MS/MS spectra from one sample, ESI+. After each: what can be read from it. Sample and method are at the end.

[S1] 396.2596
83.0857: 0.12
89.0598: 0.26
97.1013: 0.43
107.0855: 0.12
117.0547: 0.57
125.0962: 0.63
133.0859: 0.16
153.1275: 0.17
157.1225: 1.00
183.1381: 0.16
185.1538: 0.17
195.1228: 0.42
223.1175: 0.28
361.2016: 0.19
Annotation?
Likely formula C18H34O8 ([M+NH4]+, ion C18H38NO8+). (p = 0.98). Observed at 527 s.
Peaks: m/z 223.1175 C9H19O6+ (loss of C9H19NO2); m/z 195.1228 C8H19O5+; m/z 185.1538 C11H21O2+; m/z 183.1381 C11H19O2+; m/z 157.1225 C9H17O2+; m/z 153.1275 C10H17O+; m/z 133.0859 C6H13O3+; m/z 125.0962 C8H13O+; m/z 117.0547 C5H9O3+; m/z 107.0855 C8H11+; m/z 97.1013 C7H13+; m/z 89.0598 C4H9O2+; m/z 83.0857 C6H11+

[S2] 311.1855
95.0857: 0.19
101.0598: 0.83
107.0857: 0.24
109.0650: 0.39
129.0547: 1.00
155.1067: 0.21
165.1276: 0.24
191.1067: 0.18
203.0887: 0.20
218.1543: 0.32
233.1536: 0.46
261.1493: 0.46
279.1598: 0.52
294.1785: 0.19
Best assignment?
Ion formula C17H27O5+; adduct and structure open. (p = 0.91). Observed at 528 s.
Peaks: m/z 279.1598 C16H23O4+ (loss of CH4O); m/z 261.1493 C16H21O3+ (loss of CH6O2); m/z 233.1536 C15H21O2+ (loss of C2H6O3); m/z 191.1067 C12H15O2+ (loss of C5H12O3); m/z 165.1276 C11H17O+ (loss of C6H10O4); m/z 155.1067 C9H15O2+ (loss of C8H12O3); m/z 129.0547 C6H9O3+ (loss of C11H18O2); m/z 109.0650 C7H9O+; m/z 107.0857 C8H11+; m/z 101.0598 C5H9O2+; m/z 95.0857 C7H11+

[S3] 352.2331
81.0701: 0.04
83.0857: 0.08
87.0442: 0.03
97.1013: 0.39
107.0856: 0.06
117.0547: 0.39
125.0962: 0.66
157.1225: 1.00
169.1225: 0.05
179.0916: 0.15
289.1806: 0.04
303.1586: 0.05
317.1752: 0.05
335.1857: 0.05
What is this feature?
Likely formula C16H30O7 ([M+NH4]+, ion C16H34NO7+). (p = 0.99). Observed at 528 s.
Peaks: m/z 179.0916 C7H15O5+ (loss of C9H19NO2); m/z 169.1225 C10H17O2+ (loss of C6H17NO5); m/z 157.1225 C9H17O2+ (loss of C7H17NO5); m/z 125.0962 C8H13O+; m/z 117.0547 C5H9O3+; m/z 107.0856 C8H11+; m/z 97.1013 C7H13+; m/z 83.0857 C6H11+

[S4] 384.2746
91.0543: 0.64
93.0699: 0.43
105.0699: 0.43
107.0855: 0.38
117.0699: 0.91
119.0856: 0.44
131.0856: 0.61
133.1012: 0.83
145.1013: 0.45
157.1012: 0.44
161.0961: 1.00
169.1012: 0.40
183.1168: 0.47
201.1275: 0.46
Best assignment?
Ion formula C21H38NO5+; adduct and structure open. (p = 0.99). Observed at 529 s.
Peaks: m/z 201.1275 C14H17O+ (loss of C7H21NO4); m/z 183.1168 C14H15+; m/z 169.1012 C13H13+; m/z 161.0961 C11H13O+; m/z 157.1012 C12H13+; m/z 145.1013 C11H13+; m/z 133.1012 C10H13+; m/z 131.0856 C10H11+; m/z 119.0856 C9H11+; m/z 117.0699 C9H9+; m/z 107.0855 C8H11+; m/z 105.0699 C8H9+; m/z 93.0699 C7H9+; m/z 91.0543 C7H7+

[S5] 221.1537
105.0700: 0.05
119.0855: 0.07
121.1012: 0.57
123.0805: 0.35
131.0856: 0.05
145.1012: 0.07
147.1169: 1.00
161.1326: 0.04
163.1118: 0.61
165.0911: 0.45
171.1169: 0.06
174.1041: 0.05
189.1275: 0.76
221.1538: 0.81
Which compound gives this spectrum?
Ion formula C14H21O2+; adduct and structure open. (p = 1.00). Observed at 530 s.
Peaks: m/z 221.1538 precursor; m/z 189.1275 C13H17O+ (loss of CH4O); m/z 171.1169 C13H15+ (loss of CH6O2); m/z 165.0911 C10H13O2+ (loss of C4H8); m/z 163.1118 C11H15O+ (loss of C3H6O); m/z 147.1169 C11H15+ (loss of C3H6O2); m/z 145.1012 C11H13+ (loss of C3H8O2); m/z 131.0856 C10H11+ (loss of C4H10O2); m/z 123.0805 C8H11O+ (loss of C6H10O); m/z 121.1012 C9H13+ (loss of C5H8O2); m/z 119.0855 C9H11+ (loss of C5H10O2); m/z 105.0700 C8H9+ (loss of C6H12O2)

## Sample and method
Source given for the study: Ocean Environmental Samples
Acquired on: Q Exactive
This injection: method: Q Exactive
Project: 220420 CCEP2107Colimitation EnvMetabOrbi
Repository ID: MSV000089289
